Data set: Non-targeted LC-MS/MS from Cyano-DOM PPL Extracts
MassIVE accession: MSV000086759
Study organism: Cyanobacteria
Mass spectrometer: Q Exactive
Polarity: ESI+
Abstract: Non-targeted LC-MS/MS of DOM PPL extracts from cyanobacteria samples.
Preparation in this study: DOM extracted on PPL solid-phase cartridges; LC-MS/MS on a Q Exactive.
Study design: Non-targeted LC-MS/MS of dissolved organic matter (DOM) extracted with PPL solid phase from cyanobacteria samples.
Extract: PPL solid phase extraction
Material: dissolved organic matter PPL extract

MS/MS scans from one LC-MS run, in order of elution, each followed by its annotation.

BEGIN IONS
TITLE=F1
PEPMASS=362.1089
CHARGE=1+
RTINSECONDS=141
191.0698 15 C11H11O3+
207.0657 11 C11H11O4+
217.0496 11 C12H9O4+
219.0661 11 C12H11O4+
235.0606 26 C12H11O5+
245.0447 11 C13H9O5+
253.0707 17 C12H13O6+
263.0560 35 C13H11O6+ (loss of CH9NO4)
263.0916 12
281.0667 57 C13H13O7+ (loss of CH7NO3)
281.1023 13
291.0511 23 C14H11O7+ (loss of H9NO3)
299.0771 33 C13H15O8+ (loss of CH5NO2)
309.0617 68 C14H13O8+ (loss of 2 H2O + NH3)
309.0981 27
327.0723 100 C14H15O9+ (loss of H2O + NH3)
327.1089 25
345.0824 29 C14H17O10+ (loss of NH3)
END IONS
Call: Ion C14H20NO10+, likely [M+NH4]+ of C14H16O10; structure open. (p = 1.00)

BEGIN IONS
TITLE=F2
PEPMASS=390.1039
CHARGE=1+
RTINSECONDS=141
219.0654 17 C12H11O4+
245.0447 18 C13H9O5+
247.0602 19 C13H11O5+
263.0549 26 C13H11O6+
273.0393 14 C14H9O6+
281.0661 19 C13H13O7+
291.0504 43 C14H11O7+ (loss of CH9NO4)
291.0865 26
309.0610 66 C14H13O8+ (loss of CH7NO3)
309.0973 26
319.0453 28 C15H11O8+ (loss of H9NO3)
319.0824 19
327.0716 36 C14H15O9+ (loss of CH5NO2)
337.0558 82 C15H13O9+ (loss of 2 H2O + NH3)
337.0925 41
355.0664 100 C15H15O10+ (loss of H2O + NH3)
355.1031 34
373.0767 33 C15H17O11+ (loss of NH3)
END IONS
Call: Ion C15H20NO11+, likely [M+NH4]+ of C15H16O11; structure open. (p = 1.00)

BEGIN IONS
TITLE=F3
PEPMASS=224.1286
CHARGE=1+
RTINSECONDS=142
58.0654 8 C3H8N+
60.0810 5 C3H10N+
79.0544 6 C6H7+
91.0544 3 C7H7+
93.0702 19 C7H9+
113.9639 6
119.0493 3 C8H7O+
121.0649 18 C8H9O+
141.9588 8
159.9692 10
162.0914 3 C10H12NO+ (loss of C2H6O2)
165.0547 30 C9H9O3+ (loss of C3H9N)
178.0856 4 C10H12NO2+ (loss of C2H6O)
188.1069 6 C12H14NO+ (loss of 2 H2O)
200.9721 3
206.0809 12
206.1171 8 C12H16NO2+ (loss of H2O)
224.1283 100 C12H18NO3+ (precursor)
END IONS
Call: Composition C12H18NO3+; not identified further. (p = 1.00)

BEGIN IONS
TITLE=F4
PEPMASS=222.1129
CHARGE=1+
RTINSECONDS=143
58.0654 18 C3H8N+
59.0732 2
91.0544 6 C7H7+
118.0413 2
119.0493 18 C8H7O+
130.0866 2 C6H12NO2+ (loss of C6H4O)
135.0440 4 C8H7O2+ (loss of C4H9NO)
145.0650 2 C10H9O+ (loss of C2H7NO2)
163.0390 7 C9H7O3+ (loss of C3H9N)
163.0754 9 C10H11O2+ (loss of C2H5NO)
176.0701 4 C10H10NO2+ (loss of C2H6O)
176.1055 2
178.0868 2 C10H12NO2+ (loss of C2H4O)
178.1226 21 C11H16NO+ (loss of CO2)
194.0804 5 C10H12NO3+ (loss of C2H4)
204.0650 11
204.1017 5 C12H14NO2+ (loss of H2O)
222.1122 100 C12H16NO3+ (precursor)
END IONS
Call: Composition C12H16NO3+; not identified further. (p = 0.99)

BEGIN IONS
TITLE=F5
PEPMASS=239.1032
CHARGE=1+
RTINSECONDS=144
89.0598 5 C4H9O2+
115.0870 5 C5H11N2O+
121.0652 4 C8H9O+
123.0806 5 C8H11O+
123.1169 11 C9H15+
125.0825 4
153.0658 5 C7H9N2O2+ (loss of C4H6O2)
165.0543 3 C9H9O3+ (loss of C2H6N2O)
165.0662 7 C8H9N2O2+ (loss of C3H6O2)
166.0862 11 C9H12NO2+ (loss of C2H3NO2)
193.0475 5
193.0994 5
194.0809 6 C10H12NO3+ (loss of CH3NO)
211.1085 4 C10H15N2O3+ (loss of CO)
221.0570 5
221.0931 26 C11H13N2O3+ (loss of H2O)
222.0754 4 C11H12NO4+ (loss of NH3)
239.1035 100 C11H15N2O4+ (precursor)
END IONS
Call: Ion C11H15N2O4+, likely [M+H]+ of C11H14N2O4; structure open. (p = 0.83)
